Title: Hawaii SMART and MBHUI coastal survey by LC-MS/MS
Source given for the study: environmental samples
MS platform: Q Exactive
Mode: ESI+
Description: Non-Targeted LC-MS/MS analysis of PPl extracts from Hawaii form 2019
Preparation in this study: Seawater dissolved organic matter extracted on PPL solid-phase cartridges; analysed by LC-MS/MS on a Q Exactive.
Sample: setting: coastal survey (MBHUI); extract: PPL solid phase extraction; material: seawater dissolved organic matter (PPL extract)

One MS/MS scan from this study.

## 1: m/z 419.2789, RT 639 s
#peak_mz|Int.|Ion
81.0706|166|C6H9+
93.0705|124|C7H9+
95.0861|193|C7H11+
107.0859|164|C8H11+
109.1015|163|C8H13+
119.0858|143|C9H11+
121.1014|163|C9H13+
133.1013|134|C10H13+
135.1170|123|C10H15+
145.1012|120|C11H13+
147.1169|111|C11H15+
159.1169|120|C12H15+
387.2525|116|
419.2799|999|C25H39O5+ precursor
Assignment: Composition C25H39O5+; not identified further. Estimated probability 0.97.
